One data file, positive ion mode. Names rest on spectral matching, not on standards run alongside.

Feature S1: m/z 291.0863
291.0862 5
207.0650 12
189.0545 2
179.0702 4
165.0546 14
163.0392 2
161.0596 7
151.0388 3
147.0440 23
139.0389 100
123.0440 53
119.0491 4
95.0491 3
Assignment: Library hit: epicatechin; C15H14O6; [M+H]+; Oc1ccc(C2Oc3cc(O)cc(O)c3CC2O)cc1O. The spectrum does not separate it from 3`,4,4`,5,7-Pentahydroxyflavan (Oc1cc(O)c2c(c1)OC(c1ccc(O)c(O)c1)CC2O). Compound class: Phenylpropanoids and polyketides > Flavonoids. Elutes at 111 s.
Annotated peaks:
- 291.0862 C15H15O6+ (precursor)
- 207.0650 C11H11O4+
- 189.0545 C11H9O3+
- 179.0702 C10H11O3+
- 165.0546 C9H9O3+
- 163.0392 C9H7O3+
- 161.0596 C10H9O2+
- 151.0388 C8H7O3+
- 147.0440 C9H7O2+
- 139.0389 C7H7O3+
- 123.0440 C7H7O2+
- 119.0491 C8H7O+
- 95.0491 C6H7O+

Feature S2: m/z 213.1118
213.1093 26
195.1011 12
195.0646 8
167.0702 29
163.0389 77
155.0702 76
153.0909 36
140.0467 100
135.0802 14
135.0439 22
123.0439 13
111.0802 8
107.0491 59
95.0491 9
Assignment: The ion is C11H17O4+. Another ion of the same compound would help confirm this. Confidence 0.96. Elutes at 112 s.
Annotated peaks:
- 195.1011 C11H15O3+
- 167.0702 C9H11O3+
- 155.0702 C8H11O3+
- 153.0909 C9H13O2+
- 140.0467 C7H8O3+•
- 135.0802 C9H11O+
- 135.0439 C8H7O2+
- 123.0439 C7H7O2+
- 111.0802 C7H11O+
- 107.0491 C7H7O+
- 95.0491 C6H7O+

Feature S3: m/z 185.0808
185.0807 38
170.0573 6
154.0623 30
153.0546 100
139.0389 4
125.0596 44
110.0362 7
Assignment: C9H12O4, seen as [M+H]+. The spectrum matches 3,4,5-Trimethoxyphenol, COc1cc(O)cc(OC)c1OC (MSI level 2). Class: Phenols. Elutes at 116 s.
Annotated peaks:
- 185.0807 C9H13O4+ (precursor)
- 154.0623 C8H10O3+•
- 153.0546 C8H9O3+
- 139.0389 C7H7O3+
- 125.0596 C7H9O2+

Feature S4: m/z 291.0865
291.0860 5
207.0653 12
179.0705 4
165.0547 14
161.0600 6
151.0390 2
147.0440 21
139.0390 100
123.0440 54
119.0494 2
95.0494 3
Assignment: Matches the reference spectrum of epicatechin. Formula C15H14O6, ion [M+H]+, structure Oc1cc(O)c2c(c1)OC(c1ccc(O)c(O)c1)C(O)C2. The spectrum does not separate it from 3`,4,4`,5,7-Pentahydroxyflavan (Oc1cc(O)c2c(c1)OC(c1ccc(O)c(O)c1)CC2O). Elutes at 117 s.
Annotated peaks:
- 291.0860 C15H15O6+ (precursor)
- 207.0653 C11H11O4+
- 179.0705 C10H11O3+
- 165.0547 C9H9O3+
- 161.0600 C10H9O2+
- 151.0390 C8H7O3+
- 147.0440 C9H7O2+
- 139.0390 C7H7O3+
- 123.0440 C7H7O2+
- 119.0494 C8H7O+
- 95.0494 C6H7O+

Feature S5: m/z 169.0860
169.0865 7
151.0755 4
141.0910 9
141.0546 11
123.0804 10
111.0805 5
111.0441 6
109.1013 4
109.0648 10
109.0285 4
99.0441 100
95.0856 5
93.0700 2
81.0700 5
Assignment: Likely formula C9H12O3 ([M+H]+, ion C9H13O3+). Confidence 0.74. Elutes at 121 s.
Chance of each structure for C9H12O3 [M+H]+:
- Epoxyoxophorone, CC1(C)CC(=O)C2OC2(C)C1=O, p=5%
- 2-ethylidene-3-(2-oxoethyl)pentanedial, CC=C(C=O)C(CC=O)CC=O, p=5%
- Salinilactone F, CCCC(=O)C12CC1COC2=O, p=4%
- other, p=86%
Annotated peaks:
- 169.0865 C9H13O3+ (precursor)
- 141.0910 C8H13O2+
- 141.0546 C7H9O3+
- 123.0804 C8H11O+
- 111.0805 C7H11O+
- 111.0441 C6H7O2+
- 109.0648 C7H9O+
- 99.0441 C5H7O2+
- 95.0856 C7H11+
- 81.0700 C6H9+

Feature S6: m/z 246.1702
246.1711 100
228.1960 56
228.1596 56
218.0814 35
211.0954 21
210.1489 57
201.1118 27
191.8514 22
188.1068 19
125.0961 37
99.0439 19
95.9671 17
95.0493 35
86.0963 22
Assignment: The ion is C12H24NO4+. Confidence 0.98. Elutes at 123 s.
Annotated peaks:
- 246.1711 C12H24NO4+ (precursor)
- 228.1596 C12H22NO3+
- 210.1489 C12H20NO2+
- 201.1118 C10H17O4+
- 125.0961 C8H13O+
- 99.0439 C5H7O2+
- 95.0493 C6H7O+
- 86.0963 C5H12N+

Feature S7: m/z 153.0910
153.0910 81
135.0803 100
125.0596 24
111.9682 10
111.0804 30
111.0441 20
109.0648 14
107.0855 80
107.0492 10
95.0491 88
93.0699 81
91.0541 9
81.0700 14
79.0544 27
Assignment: The ion is C9H13O2+. Confidence 1.00. Elutes at 126 s.
Annotated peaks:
- 153.0910 C9H13O2+ (precursor)
- 135.0803 C9H11O+
- 125.0596 C7H9O2+
- 111.0804 C7H11O+
- 111.0441 C6H7O2+
- 109.0648 C7H9O+
- 107.0855 C8H11+
- 107.0492 C7H7O+
- 95.0491 C6H7O+
- 93.0699 C7H9+
- 91.0541 C7H7+
- 81.0700 C6H9+
- 79.0544 C6H7+

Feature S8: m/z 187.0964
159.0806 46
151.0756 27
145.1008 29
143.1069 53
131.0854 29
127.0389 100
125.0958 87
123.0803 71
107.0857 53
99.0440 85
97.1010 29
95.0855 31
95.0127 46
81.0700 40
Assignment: The ion is C9H15O4+. Confidence 0.99. Elutes at 127 s.
Annotated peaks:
- 151.0756 C9H11O2+
- 143.1069 C8H15O2+
- 127.0389 C6H7O3+
- 125.0958 C8H13O+
- 123.0803 C8H11O+
- 107.0857 C8H11+
- 99.0440 C5H7O2+
- 97.1010 C7H13+
- 95.0855 C7H11+
- 95.0127 C5H3O2+
- 81.0700 C6H9+

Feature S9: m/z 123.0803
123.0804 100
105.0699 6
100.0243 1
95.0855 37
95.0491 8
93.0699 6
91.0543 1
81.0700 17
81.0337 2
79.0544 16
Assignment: The ion is C8H11O+. Confidence 1.00. Elutes at 128 s.
Annotated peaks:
- 123.0804 C8H11O+ (precursor)
- 105.0699 C8H9+
- 95.0855 C7H11+
- 95.0491 C6H7O+
- 93.0699 C7H9+
- 81.0700 C6H9+
- 81.0337 C5H5O+
- 79.0544 C6H7+

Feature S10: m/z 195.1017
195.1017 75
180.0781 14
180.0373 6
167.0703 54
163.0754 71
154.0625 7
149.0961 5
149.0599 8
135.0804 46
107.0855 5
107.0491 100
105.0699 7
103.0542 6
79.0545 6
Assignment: The ion is C11H15O3+. Confidence 1.00. Elutes at 129 s.
Annotated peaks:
- 195.1017 C11H15O3+ (precursor)
- 180.0781 C10H12O3+•
- 167.0703 C9H11O3+
- 163.0754 C10H11O2+
- 149.0961 C10H13O+
- 149.0599 C9H9O2+
- 135.0804 C9H11O+
- 107.0855 C8H11+
- 107.0491 C7H7O+
- 105.0699 C8H9+
- 103.0542 C8H7+
- 79.0545 C6H7+

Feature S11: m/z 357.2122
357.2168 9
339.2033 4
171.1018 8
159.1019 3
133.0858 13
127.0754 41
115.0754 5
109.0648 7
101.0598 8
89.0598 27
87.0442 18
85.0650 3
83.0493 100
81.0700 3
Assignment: Likely formula C15H32O9 ([M+H]+, ion C15H33O9+). Confidence 0.99. Elutes at 130 s.
Annotated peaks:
- 171.1018 C9H15O3+
- 133.0858 C6H13O3+
- 127.0754 C7H11O2+
- 115.0754 C6H11O2+
- 109.0648 C7H9O+
- 101.0598 C5H9O2+
- 89.0598 C4H9O2+
- 87.0442 C4H7O2+
- 83.0493 C5H7O+

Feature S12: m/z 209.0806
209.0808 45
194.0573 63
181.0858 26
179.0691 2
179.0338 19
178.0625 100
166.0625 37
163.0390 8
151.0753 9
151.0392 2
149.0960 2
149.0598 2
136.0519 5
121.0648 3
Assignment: The ion is C11H13O4+. Confidence 0.99. Elutes at 130 s.
Annotated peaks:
- 209.0808 C11H13O4+ (precursor)
- 194.0573 C10H10O4+•
- 181.0858 C10H13O3+
- 179.0338 C9H7O4+
- 178.0625 C10H10O3+•
- 166.0625 C9H10O3+•
- 163.0390 C9H7O3+
- 151.0753 C9H11O2+

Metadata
Organism listed for the study: Homo sapiens
Instrument: Q Exactive
Setting: house
Material: surface swab
Extract: ethanol
Study: Homechem LCMS data
